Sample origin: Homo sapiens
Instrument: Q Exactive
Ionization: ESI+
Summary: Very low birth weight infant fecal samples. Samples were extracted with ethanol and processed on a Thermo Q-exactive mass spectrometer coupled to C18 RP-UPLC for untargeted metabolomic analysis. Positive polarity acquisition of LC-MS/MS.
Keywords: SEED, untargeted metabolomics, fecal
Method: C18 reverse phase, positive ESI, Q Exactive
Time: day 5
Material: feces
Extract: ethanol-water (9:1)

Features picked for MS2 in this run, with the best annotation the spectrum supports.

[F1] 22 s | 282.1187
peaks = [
    (74.0716, 41),
    (87.0443, 52, "C4H7O2+ (loss of C7H9N5O2)"),
    (89.0598, 290, "C4H9O2+ (loss of C7H7N5O2)"),
    (97.0284, 57, "C5H5O2+ (loss of C6H11N5O2)"),
    (112.0507, 90, "C4H6N3O+ (loss of C7H10N2O3)"),
    (114.0663, 84, "C4H8N3O+ (loss of C7H8N2O3)"),
    (133.0859, 108, "C6H13O3+ (loss of C5H3N5O)"),
    (150.0776, 999, "C6H8N5+ (loss of C5H8O4)"),
    (151.0818, 70),
    (166.0725, 46, "C6H8N5O+ (loss of C5H8O3)"),
    (202.0529, 66),
    (218.0854, 55),
    (246.0794, 44),
    (264.0891, 109),
    (282.1194, 40, "C11H16N5O4+ precursor")
]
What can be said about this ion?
The ion is C11H16N5O4+. Likely class: Purine nucleosides. (p = 1.00)

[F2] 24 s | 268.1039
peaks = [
    (136.0618, 999, "C5H6N5+ protonated adenine"),
    (137.0460, 105, "C5H5N4O+ (loss of C5H9NO3)"),
    (137.0663, 51),
    (152.0568, 140, "C5H6N5O+ (loss of C5H8O3)"),
    (268.1034, 67, "C10H14N5O4+ precursor")
]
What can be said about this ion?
Best structure, with high confidence: Adenosine, Nc1ncnc2c1ncn2C1OC(CO)C(O)C1O (C10H13N5O4, [M+H]+). Likely class: Purine nucleosides. (p = 0.92).
Candidates for C10H13N5O4 [M+H]+, with the chance of each: Adenosine, Nc1ncnc2c1ncn2C1OC(CO)C(O)C1O, p=0.92 | not listed, p=0.08

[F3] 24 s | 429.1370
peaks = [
    (53.9340, 19),
    (68.0300, 25),
    (109.1305, 22),
    (140.0681, 122),
    (152.0567, 54),
    (205.0481, 106, "C9H10NaO4+"),
    (255.0834, 32, "C10H16NaO6+ (loss of C7H10O5)"),
    (267.0828, 284, "C11H16NaO6+ (loss of C6H10O5)"),
    (429.1374, 999, "C17H26NaO11+ precursor")
]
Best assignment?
Likely formula C17H26O11 ([M+Na]+, ion C17H26NaO11+). (p = 0.93)

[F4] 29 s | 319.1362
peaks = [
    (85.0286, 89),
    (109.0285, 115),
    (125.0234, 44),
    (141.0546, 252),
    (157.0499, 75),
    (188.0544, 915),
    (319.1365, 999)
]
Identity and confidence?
Unknown.

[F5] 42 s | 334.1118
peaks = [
    (85.0287, 163, "C4H5O2+"),
    (137.0598, 590, "C8H9O2+ (loss of C4H8N5NaO3)"),
    (149.0597, 350, "C9H9O2+ (loss of C3H8N5NaO3)"),
    (150.0631, 301),
    (171.0645, 47),
    (202.0698, 999, "C7H9N5NaO+ (loss of C5H8O4)"),
    (203.0716, 62),
    (334.1121, 291, "C12H17N5NaO5+ precursor")
]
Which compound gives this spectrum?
Likely formula C12H17N5O5 ([M+Na]+, ion C12H17N5NaO5+). Likely class: Purine nucleosides. (p = 0.91).
Candidates for C12H17N5O5 [M+Na]+, with the chance of each: N2,N2-Dimethylguanosine, CN(C)c1nc2c(ncn2C2OC(CO)C(O)C2O)c(=O)[nH]1, p=0.30 | CCNc1nc2c(ncn2C2OC(CO)C(O)C2O)c(=O)[nH]1, p=0.04 | not listed, p=0.66

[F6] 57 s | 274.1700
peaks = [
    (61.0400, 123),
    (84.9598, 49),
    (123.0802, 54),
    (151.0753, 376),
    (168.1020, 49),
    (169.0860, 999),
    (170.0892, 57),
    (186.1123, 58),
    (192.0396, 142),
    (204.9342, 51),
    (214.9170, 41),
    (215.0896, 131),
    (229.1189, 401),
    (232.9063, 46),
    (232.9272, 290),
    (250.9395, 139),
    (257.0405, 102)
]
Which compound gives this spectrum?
Unassigned.

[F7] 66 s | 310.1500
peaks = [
    (73.0286, 230, "C3H5O2+"),
    (81.0702, 999, "C6H9+"),
    (89.0599, 304, "C4H9O2+"),
    (99.0806, 551, "C6H11O+"),
    (133.0861, 158, "C6H13O3+ (loss of C6H11NO5)"),
    (141.0182, 594, "C6H5O4+ (loss of C6H19NO4)"),
    (159.0291, 239, "C6H7O5+ (loss of C6H17NO3)"),
    (175.0347, 56),
    (177.1125, 43, "C8H17O4+ (loss of C4H7NO4)"),
    (275.1156, 45),
    (283.1759, 41)
]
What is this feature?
Likely formula C12H20O8 ([M+NH4]+, ion C12H24NO8+). (p = 0.95).
Candidates for C12H20O8 [M+NH4]+, with the chance of each: O=C(O)C1OC(OC2CCCCC2O)C(O)C(O)C1O, p=0.10 | O=C(O)C1OC(OC2CCC(O)CC2)C(O)C(O)C1O (in silico), p=0.04 | not listed, p=0.86

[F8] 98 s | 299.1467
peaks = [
    (55.0185, 31, "C3H3O+"),
    (81.0338, 33, "C5H5O+"),
    (87.0442, 109, "C4H7O2+"),
    (89.0599, 351, "C4H9O2+"),
    (99.0441, 36, "C5H7O2+"),
    (133.0861, 198, "C6H13O3+ (loss of C7H11NaO3)"),
    (177.1124, 61, "C8H17O4+ (loss of C5H7NaO2)"),
    (197.0806, 26, "C10H13O4+ (loss of C3H11NaO2)"),
    (215.0596, 36),
    (237.1598, 84),
    (251.1259, 52, "C12H20NaO4+ (loss of CH4O2)"),
    (257.0107, 40),
    (263.0927, 42),
    (268.0707, 32),
    (281.1340, 138),
    (283.1752, 173),
    (284.1152, 46),
    (299.1462, 999, "C13H24NaO6+ precursor")
]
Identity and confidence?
Likely formula C13H24O6 ([M+Na]+, ion C13H24NaO6+). (p = 0.90)

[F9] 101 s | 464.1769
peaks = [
    (85.0286, 590, "C4H5O2+"),
    (97.0286, 185, "C5H5O2+"),
    (99.0442, 194, "C5H7O2+"),
    (103.0391, 732, "C4H7O3+"),
    (109.0286, 163, "C6H5O2+"),
    (123.0439, 42, "C7H7O2+"),
    (127.0391, 999, "C6H7O3+"),
    (145.0497, 734, "C6H9O4+"),
    (163.0603, 252, "C6H11O5+"),
    (169.0498, 47, "C8H9O4+"),
    (181.0501, 78, "C9H9O4+"),
    (187.0607, 48, "C8H11O5+"),
    (203.0710, 46, "C12H11O3+"),
    (207.0651, 175, "C11H11O4+"),
    (231.0655, 177, "C13H11O4+"),
    (247.0815, 100, "C10H15O7+"),
    (249.0756, 256, "C13H13O5+"),
    (267.0879, 41, "C13H15O6+ (loss of C6H15NO6)")
]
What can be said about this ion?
Likely formula C19H26O12 ([M+NH4]+, ion C19H30NO12+). (p = 0.97).
Candidates for C19H26O12 [M+NH4]+, with the chance of each: COc1cc(OC2OC(COC(=O)CC(C)(O)CC(=O)O)C(O)C(O)C2O)ccc1O, p=0.14 | not listed, p=0.86

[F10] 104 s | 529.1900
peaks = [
    (101.8981, 17),
    (127.0374, 21, "C4H8NaO3+"),
    (140.0681, 115),
    (185.0410, 19, "C6H10NaO5+"),
    (203.0734, 22),
    (205.0478, 39, "C9H10NaO4+"),
    (211.0758, 44, "C14H11O2+"),
    (212.0794, 65),
    (213.0817, 38),
    (234.0864, 44, "C11H15NaO4+•"),
    (235.0913, 23),
    (251.1263, 32),
    (283.1513, 42, "C13H24NaO5+"),
    (312.1315, 21),
    (313.1345, 27),
    (317.0852, 234),
    (397.1445, 26, "C17H26NaO9+ (loss of C5H8O4)"),
    (529.1899, 999, "C22H34NaO13+ precursor")
]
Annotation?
Likely formula C22H34O13 ([M+Na]+, ion C22H34NaO13+). (p = 0.95)

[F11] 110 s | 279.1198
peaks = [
    (81.0702, 24, "C6H9+ (loss of C7H11NaO5)"),
    (95.0856, 70, "C7H11+ (loss of C6H9NaO5)"),
    (99.0443, 27, "C5H7O2+ (loss of C8H13NaO3)"),
    (105.0699, 15, "C8H9+ (loss of C5H11NaO5)"),
    (120.0115, 20),
    (123.0806, 157, "C8H11O+ (loss of C5H9NaO4)"),
    (141.0911, 52, "C8H13O2+ (loss of C5H7NaO3)"),
    (149.0238, 29, "C8H5O3+ (loss of C5H15NaO2)"),
    (151.0755, 79, "C9H11O2+ (loss of C4H9NaO3)"),
    (159.1021, 29, "C8H15O3+ (loss of C5H5NaO2)"),
    (169.0862, 32, "C9H13O3+ (loss of C4H7NaO2)"),
    (187.0967, 58, "C9H15O4+ (loss of C4H5NaO)"),
    (207.1389, 18),
    (225.1490, 15),
    (243.1228, 165, "C12H19O5+ (loss of CHNa)"),
    (244.1258, 33),
    (261.1332, 16),
    (279.1200, 999, "C13H20NaO5+ precursor")
]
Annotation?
Likely formula C13H20O5 ([M+Na]+, ion C13H20NaO5+). (p = 0.92)

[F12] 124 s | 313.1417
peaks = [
    (107.0492, 57, "C7H7O+"),
    (135.0441, 310, "C8H7O2+ (loss of C11H14O2)"),
    (151.0391, 51, "C8H7O3+ (loss of C11H14O)"),
    (211.0755, 42, "C14H11O2+ (loss of C5H10O2)"),
    (225.0914, 999, "C15H13O2+ (loss of C4H8O2)"),
    (226.0947, 176),
    (239.1069, 72, "C16H15O2+ (loss of C3H6O2)"),
    (251.1067, 260, "C17H15O2+ (loss of C2H6O2)"),
    (252.1101, 49),
    (269.1170, 51, "C17H17O3+ (loss of C2H4O)"),
    (277.1217, 49, "C19H17O2+ (loss of 2 H2O)"),
    (295.1318, 73, "C19H19O3+ (loss of H2O)"),
    (313.1411, 51, "C19H21O4+ precursor")
]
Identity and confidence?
The ion is C19H21O4+. (p = 1.00)

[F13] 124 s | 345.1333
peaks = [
    (211.0755, 999, "C14H11O2+ (loss of C5H10O4)"),
    (212.0789, 158),
    (223.0756, 42, "C15H11O2+ (loss of C4H10O4)"),
    (225.0913, 322, "C15H13O2+ (loss of C4H8O4)"),
    (226.0946, 61),
    (245.0963, 59, "C18H13O+ (loss of CH8O5)"),
    (249.0909, 48, "C17H13O2+ (loss of C2H8O4)"),
    (253.0858, 41, "C16H13O3+ (loss of C3H8O3)"),
    (263.1065, 140, "C18H15O2+ (loss of CH6O4)"),
    (273.0910, 72, "C19H13O2+ (loss of H8O4)"),
    (291.1013, 118, "C19H15O3+ (loss of 3 H2O)"),
    (309.1116, 114, "C19H17O4+ (loss of 2 H2O)")
]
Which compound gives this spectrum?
Likely formula C19H20O6 ([M+H]+, ion C19H21O6+). (p = 0.98).
Candidates for C19H20O6 [M+H]+, with the chance of each: carpinontriol B, O=C1CCc2ccc(O)c(c2)-c2cc(ccc2O)CC(O)C(O)C1O, p=0.13 | Carpinontriol A, O=C1CC(O)C(O)Cc2ccc(O)c(c2)-c2cc(ccc2O)CC1O, p=0.11 | O=C1CC(O)Cc2ccc(O)c(c2)-c2cc(ccc2O)CC(O)C1O, p=0.04 | not listed, p=0.72

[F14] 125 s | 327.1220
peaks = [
    (89.0599, 99),
    (133.0860, 50),
    (211.0756, 999, "C14H11O2+ (loss of C5H8O3)"),
    (212.0790, 160),
    (223.0755, 105, "C15H11O2+ (loss of C4H8O3)"),
    (225.0913, 540, "C15H13O2+ (loss of C4H6O3)"),
    (226.0948, 96),
    (241.0861, 402, "C15H13O3+ (loss of C4H6O2)"),
    (242.0897, 71),
    (245.0964, 48, "C18H13O+ (loss of CH6O4)"),
    (249.0907, 95, "C17H13O2+ (loss of C2H6O3)"),
    (253.0858, 69, "C16H13O3+ (loss of C3H6O2)"),
    (263.1066, 99, "C18H15O2+ (loss of CH2O2 + H2O)"),
    (267.1013, 64, "C17H15O3+ (loss of C2H4O2)"),
    (273.0910, 54, "C19H13O2+ (loss of 3 H2O)"),
    (283.0956, 51, "C17H15O4+ (loss of C2H4O)"),
    (291.1012, 103, "C19H15O3+ (loss of 2 H2O)"),
    (309.1113, 153, "C19H17O4+ (loss of H2O)")
]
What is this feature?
The ion is C19H19O5+. (p = 0.96)

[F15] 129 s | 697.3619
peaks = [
    (59.0163, 9),
    (72.9246, 9),
    (87.0442, 72, "C4H7O2+"),
    (89.0598, 211, "C4H9O2+"),
    (90.0631, 18),
    (133.0860, 154, "C6H13O3+"),
    (134.0896, 19),
    (177.1123, 21, "C8H17O4+"),
    (181.0504, 36, "C9H9O4+"),
    (228.9467, 10, "C3HO12+"),
    (295.9699, 10),
    (369.2251, 14),
    (697.3623, 999, "C30H58NaO16+ precursor")
]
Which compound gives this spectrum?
Likely formula C30H58O16 ([M+Na]+, ion C30H58NaO16+). This ion alone may not settle the call. (p = 0.91)

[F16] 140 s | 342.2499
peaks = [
    (59.0497, 46, "C3H7O+"),
    (69.0703, 82, "C5H9+"),
    (74.0967, 107),
    (87.0806, 203, "C5H11O+"),
    (89.0599, 999, "C4H9O2+"),
    (90.0632, 49),
    (99.0441, 53, "C5H7O2+"),
    (105.0337, 63, "C7H5O+"),
    (131.1068, 329, "C7H15O2+"),
    (133.0860, 414, "C6H13O3+"),
    (163.0755, 97, "C10H11O2+ (loss of C5H25NO5)"),
    (175.1330, 98, "C9H19O3+ (loss of C6H17NO4)"),
    (177.1124, 112, "C8H17O4+ (loss of C7H19NO3)"),
    (181.0497, 221),
    (267.1565, 121),
    (325.2222, 288, "C15H33O7+ (loss of NH3)"),
    (326.2254, 52)
]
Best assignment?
Likely formula C15H32O7 ([M+NH4]+, ion C15H36NO7+). Likely class: Organooxygen compounds. (p = 0.99).
Candidates for C15H32O7 [M+NH4]+, with the chance of each: CCCOCCOCCOCCOCCOCCOCCO, p=0.38 | CC(C)OCCOCCOCCOCCOCCOCCO, p=0.04 | not listed, p=0.58

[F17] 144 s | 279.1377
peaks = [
    (199.0754, 37, "C13H11O2+ (loss of C6H8)"),
    (205.0653, 54, "C15H9O+ (loss of C4H10O)"),
    (211.0756, 95, "C14H11O2+ (loss of C5H8)"),
    (219.0808, 65, "C16H11O+ (loss of C3H8O)"),
    (220.0869, 20),
    (223.0757, 76, "C15H11O2+ (loss of C4H8)"),
    (223.1100, 18),
    (225.0910, 33, "C15H13O2+ (loss of C4H6)"),
    (233.0964, 61, "C17H13O+ (loss of C2H6O)"),
    (237.0912, 197, "C16H13O2+ (loss of C3H6)"),
    (238.0951, 47),
    (250.0981, 20),
    (251.1065, 45, "C17H15O2+ (loss of C2H4)"),
    (251.1431, 19, "C18H19O+ (loss of CO)"),
    (261.1273, 322, "C19H17O+ (loss of H2O)"),
    (262.1308, 72),
    (277.1222, 28),
    (279.1377, 999, "C19H19O2+ precursor")
]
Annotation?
The ion is C19H19O2+. (p = 1.00).
Candidates for C19H18O2 [M+H]+, with the chance of each: Oc1ccc2cc1-c1cc(ccc1O)CCC=CC=CC2, p=0.10 | not listed, p=0.90

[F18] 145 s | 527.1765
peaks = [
    (87.0443, 59, "C4H7O2+"),
    (89.0599, 210, "C4H9O2+"),
    (133.0860, 101, "C6H13O3+"),
    (153.0549, 62, "C8H9O3+"),
    (155.0705, 45, "C8H11O3+"),
    (181.0497, 999, "C9H9O4+"),
    (182.0531, 98),
    (185.0810, 156, "C9H13O4+"),
    (199.0601, 64, "C9H11O5+"),
    (325.0918, 47, "C15H17O8+")
]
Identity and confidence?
Likely formula C24H30O13 ([M+H]+, ion C24H31O13+). Likely class: Tannins. (p = 0.98).
Candidates for C24H30O13 [M+H]+, with the chance of each: COc1cc(C(=O)OCC2OC(Oc3cc(OC)c(OC)c(OC)c3)C(O)C(O)C2O)cc(OC)c1O, p=0.10 | COc1cc(OC)c(OC2OC(COC(=O)c3cc(OC)c(O)c(OC)c3)C(O)C(O)C2O)c(OC)c1 (in silico), p=0.04 | not listed, p=0.86

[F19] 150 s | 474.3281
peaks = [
    (69.0703, 63),
    (73.0651, 49, "C4H9O+"),
    (87.0442, 60, "C4H7O2+"),
    (87.0806, 185, "C5H11O+"),
    (89.0599, 999, "C4H9O2+"),
    (117.0911, 49),
    (131.1068, 235, "C7H15O2+"),
    (133.0860, 446, "C6H13O3+"),
    (175.1331, 91, "C9H19O3+"),
    (177.1124, 139, "C8H17O4+"),
    (457.3015, 43, "C21H45O10+ (loss of NH3)")
]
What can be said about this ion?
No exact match. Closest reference: undecaethylene glycol, OCCOCCOCCOCCOCCOCCOCCOCCOCCOCCOCCO ([M+NH4]+ 520.3328), shifted by -46.0055 (-CH2O2). Formula C21H44O10, [M+NH4]+. The formula is firmer than the structure.

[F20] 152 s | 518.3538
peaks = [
    (69.0703, 67, "C5H9+"),
    (73.0651, 51, "C4H9O+"),
    (87.0442, 88, "C4H7O2+"),
    (87.0806, 167, "C5H11O+"),
    (89.0598, 999, "C4H9O2+"),
    (117.0911, 58, "C6H13O2+"),
    (127.0391, 52, "C6H7O3+"),
    (131.1068, 232, "C7H15O2+"),
    (133.0860, 441, "C6H13O3+"),
    (175.1332, 84, "C9H19O3+"),
    (177.1122, 125, "C8H17O4+")
]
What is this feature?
Likely formula C23H48O11 ([M+NH4]+, ion C23H52NO11+). Likely class: Organooxygen compounds. (p = 0.97).
Candidates for C23H48O11 [M+NH4]+, with the chance of each: CCCOCCOCCOCCOCCOCCOCCOCCOCCOCCOCCO, p=0.22 | CC(C)OCCOCCOCCOCCOCCOCCOCCOCCOCCOCCO, p=0.18 | not listed, p=0.60

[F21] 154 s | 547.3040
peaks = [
    (73.0287, 340, "C3H5O2+"),
    (87.0443, 165, "C4H7O2+"),
    (89.0599, 999, "C4H9O2+"),
    (126.0221, 657, "C2H8NO3S+"),
    (133.0860, 457, "C6H13O3+"),
    (137.0961, 138, "C9H13O+"),
    (177.1125, 141, "C8H17O4+"),
    (208.0641, 144, "C7H14NO4S+"),
    (209.1334, 223),
    (315.2106, 208, "C16H31N2O2S+"),
    (333.2211, 619),
    (334.2252, 171),
    (351.2324, 474),
    (458.2364, 181, "C26H36NO4S+ (loss of H11NO4)"),
    (476.2463, 359, "C26H38NO5S+ (loss of H9NO3)"),
    (477.2498, 134),
    (494.2574, 449, "C26H40NO6S+ (loss of 2 H2O + NH3)"),
    (495.2611, 174)
]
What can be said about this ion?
Likely formula C26H43NO8S ([M+NH4]+, ion C26H47N2O8S+). Likely class: Steroids and steroid derivatives. (p = 0.98).
Candidates for C26H43NO8S [M+NH4]+, with the chance of each: CC(C=CC(=O)NCCS(=O)(=O)O)C1CCC2C3C(O)C(O)C4CC(O)CCC4(C)C3CC(O)C12C, p=0.22 | not listed, p=0.78

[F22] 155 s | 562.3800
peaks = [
    (69.0703, 71, "C5H9+"),
    (73.0650, 50, "C4H9O+"),
    (87.0444, 101, "C4H7O2+"),
    (87.0806, 176, "C5H11O+"),
    (89.0599, 999, "C4H9O2+"),
    (117.0911, 58, "C6H13O2+"),
    (126.0219, 43),
    (131.1068, 234, "C7H15O2+"),
    (133.0860, 440, "C6H13O3+"),
    (175.1331, 85, "C9H19O3+"),
    (177.1124, 129, "C8H17O4+")
]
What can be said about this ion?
Likely formula C25H52O12 ([M+NH4]+, ion C25H56NO12+). Likely class: Organooxygen compounds. (p = 0.97).
Candidates for C25H52O12 [M+NH4]+, with the chance of each: CCCOCCOCCOCCOCCOCCOCCOCCOCCOCCOCCOCCO, p=0.43 | CC(C)OCCOCCOCCOCCOCCOCCOCCOCCOCCOCCOCCO, p=0.24 | not listed, p=0.33

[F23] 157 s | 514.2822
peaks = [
    (89.0599, 150),
    (95.0857, 104, "C7H11+"),
    (107.0858, 117, "C8H11+"),
    (126.0221, 999, "C2H8NO3S+"),
    (133.1010, 127, "C10H13+"),
    (147.1171, 106, "C11H15+"),
    (159.1171, 161, "C12H15+"),
    (161.1327, 136, "C12H17+"),
    (199.1481, 130, "C15H19+"),
    (208.0642, 118, "C7H14NO4S+"),
    (307.2411, 114, "C23H31+"),
    (335.2369, 333, "C24H31O+ (loss of C2H13NO6S)"),
    (353.2494, 253),
    (355.2642, 106),
    (460.2527, 158, "C26H38NO4S+ (loss of 3 H2O)"),
    (478.2626, 309, "C26H40NO5S+ (loss of 2 H2O)"),
    (479.2672, 111),
    (496.2721, 103, "C26H42NO6S+ (loss of H2O)")
]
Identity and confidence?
Likely formula C26H43NO7S ([M+H]+, ion C26H44NO7S+). Likely class: Steroids and steroid derivatives. (p = 0.90).
Candidates for C26H43NO7S [M+H]+, with the chance of each: 7-oxo-taurodeoxycholate, CC(CCC(=O)NCCS(=O)(=O)O)C1CCC2C3C(=O)CC4CC(O)CCC4(C)C3CC(O)C12C, p=0.54 | not listed, p=0.46

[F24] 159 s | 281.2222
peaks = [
    (69.0703, 41, "C5H9+"),
    (81.0702, 55, "C6H9+"),
    (85.0286, 67, "C4H5O2+ (loss of C12H24N2)"),
    (95.0857, 50, "C7H11+ (loss of C9H18N2O2)"),
    (99.0443, 59, "C5H7O2+ (loss of C11H22N2)"),
    (107.0493, 90, "C7H7O+ (loss of C9H22N2O)"),
    (107.0855, 39, "C8H11+ (loss of C8H18N2O2)"),
    (109.0650, 60, "C7H9O+ (loss of C9H20N2O)"),
    (133.0648, 40, "C9H9O+ (loss of C7H20N2O)"),
    (147.0808, 45, "C10H11O+ (loss of C6H18N2O)"),
    (161.0965, 38),
    (175.0757, 60),
    (187.1119, 49),
    (263.1292, 43),
    (263.1680, 46),
    (263.2118, 292, "C16H27N2O+ (loss of H2O)"),
    (264.2157, 67),
    (281.2223, 999, "C16H29N2O2+ precursor")
]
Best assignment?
The ion is C16H29N2O2+. (p = 0.97)

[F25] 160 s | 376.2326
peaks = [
    (59.0497, 525, "C3H7O+"),
    (69.0703, 468, "C5H9+"),
    (71.0495, 373, "C4H7O+"),
    (81.0702, 423, "C6H9+"),
    (83.0858, 785, "C6H11+"),
    (95.0492, 509, "C6H7O+"),
    (97.1013, 522, "C7H13+"),
    (99.0443, 502, "C5H7O2+"),
    (107.0857, 418, "C8H11+"),
    (109.0649, 359, "C7H9O+"),
    (111.0807, 628, "C7H11O+"),
    (125.0962, 999, "C8H13O+"),
    (143.0705, 702, "C7H11O3+"),
    (153.0914, 420, "C9H13O2+"),
    (189.1125, 396, "C9H17O4+ (loss of C9H17NO3)"),
    (217.1075, 430, "C10H17O5+ (loss of C8H17NO2)"),
    (245.1379, 533, "C12H21O5+ (loss of C6H13NO2)"),
    (359.2071, 823, "C18H31O7+ (loss of NH3)")
]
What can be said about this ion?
Likely formula C18H30O7 ([M+NH4]+, ion C18H34NO7+). (p = 0.97)

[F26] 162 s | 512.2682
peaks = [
    (85.0286, 339, "C4H5O2+"),
    (93.0700, 347, "C7H9+"),
    (95.0857, 160, "C7H11+"),
    (119.0857, 252, "C9H11+"),
    (125.0963, 151, "C8H13O+"),
    (126.0221, 768, "C2H8NO3S+"),
    (133.1014, 152, "C10H13+"),
    (135.0807, 135, "C9H11O+"),
    (173.0966, 137, "C12H13O+"),
    (208.0640, 138, "C7H14NO4S+"),
    (209.1328, 854, "C16H17+"),
    (210.1358, 156),
    (211.1486, 156, "C16H19+"),
    (315.2102, 267, "C24H27+ (loss of C2H15NO7S)"),
    (333.2214, 999, "C24H29O+ (loss of C2H13NO6S)"),
    (334.2245, 266),
    (351.2325, 350, "C24H31O2+ (loss of C2H11NO5S)"),
    (476.2471, 222, "C26H38NO5S+ (loss of 2 H2O)")
]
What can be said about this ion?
The ion is C26H42NO7S+. Likely class: Steroids and steroid derivatives. (p = 0.99).
Candidates for C26H41NO7S [M+H]+, with the chance of each: CC(CCC(=O)NCCS(=O)(=O)O)C1CCC2C3C(O)CC4=CC(=O)CCC4(C)C3CC(O)C12C (in silico), p=0.08 | CC(CCC(=O)NCCS(=O)(=O)O)C1CC(=O)C2=C3CCC4CC(O)CCC4(C)C3CC(O)C21C (in silico), p=0.03 | not listed, p=0.89

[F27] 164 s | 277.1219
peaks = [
    (69.0703, 22, "C5H9+"),
    (81.0701, 37, "C6H9+ (loss of C13H8O2)"),
    (85.0649, 20, "C5H9O+ (loss of C14H8O)"),
    (93.0700, 27, "C7H9+ (loss of C12H8O2)"),
    (95.0856, 35, "C7H11+ (loss of C12H6O2)"),
    (107.0857, 30, "C8H11+ (loss of C11H6O2)"),
    (121.1015, 28),
    (135.1166, 19),
    (231.1176, 73, "C18H15+ (loss of CH2O2)"),
    (236.0826, 25, "C16H12O2+•"),
    (249.0908, 204, "C17H13O2+ (loss of C2H4)"),
    (249.1275, 65, "C18H17O+ (loss of CO)"),
    (250.0944, 39),
    (259.1115, 203, "C19H15O+ (loss of H2O)"),
    (260.1144, 46),
    (262.0986, 81, "C18H14O2+•"),
    (263.1047, 31),
    (277.1219, 999, "C19H17O2+ precursor")
]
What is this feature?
The ion is C19H17O2+. (p = 1.00)

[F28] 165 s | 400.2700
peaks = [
    (60.0813, 210, "C3H10N+"),
    (69.0703, 152, "C5H9+"),
    (71.0495, 127, "C4H7O+"),
    (81.0702, 256, "C6H9+"),
    (85.0286, 338, "C4H5O2+"),
    (93.0700, 190, "C7H9+"),
    (95.0857, 251, "C7H11+"),
    (97.0650, 121, "C6H9O+"),
    (99.0442, 276, "C5H7O2+"),
    (107.0856, 167, "C8H11+"),
    (111.0806, 141, "C7H11O+"),
    (119.0857, 156, "C9H11+"),
    (121.1012, 118, "C9H13+"),
    (123.0807, 182, "C8H11O+"),
    (125.0962, 145, "C8H13O+"),
    (135.1169, 174, "C10H15+"),
    (161.1329, 176, "C12H17+"),
    (400.2704, 999, "C21H38NO6+ precursor")
]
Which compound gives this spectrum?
acylcarnitine; CAR 14:2;O2; C21H37NO6; [M+H]+.

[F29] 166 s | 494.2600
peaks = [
    (81.0702, 88, "C6H9+"),
    (93.0701, 87, "C7H9+"),
    (107.0856, 110, "C8H11+"),
    (109.0647, 79, "C7H9O+"),
    (117.0700, 95, "C9H9+"),
    (119.0858, 94, "C9H11+"),
    (125.0963, 90, "C8H13O+"),
    (126.0221, 420, "C2H8NO3S+"),
    (155.0857, 91, "C12H11+"),
    (173.0965, 86, "C12H13O+"),
    (209.1328, 999, "C16H17+"),
    (210.1360, 159),
    (227.1458, 77, "C13H23OS+"),
    (315.2104, 76, "C24H27+ (loss of C2H13NO6S)"),
    (333.2212, 258, "C24H29O+ (loss of C2H11NO5S)"),
    (334.2255, 84),
    (351.2319, 173, "C24H31O2+ (loss of C2H9NO4S)"),
    (476.2459, 173, "C26H38NO5S+ (loss of H2O)")
]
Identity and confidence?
The ion is C26H40NO6S+. Likely class: Steroids and steroid derivatives. (p = 0.97).
Candidates, with the chance of each: CC(CCC(=O)NCCS(=O)(=O)O)C1CCC2C3C(O)CC4=CC(=O)CCC4(C)C3CC(O)C12C as [M+H-H2O]+ (in silico), p=0.12 | CC(CCC(=O)NCCS(=O)(=O)O)C1CCC2C3C=CC4=CC(=O)CCC4(C)C3CC(O)C12C as [M+H]+ (in silico), p=0.09 | not listed, p=0.79
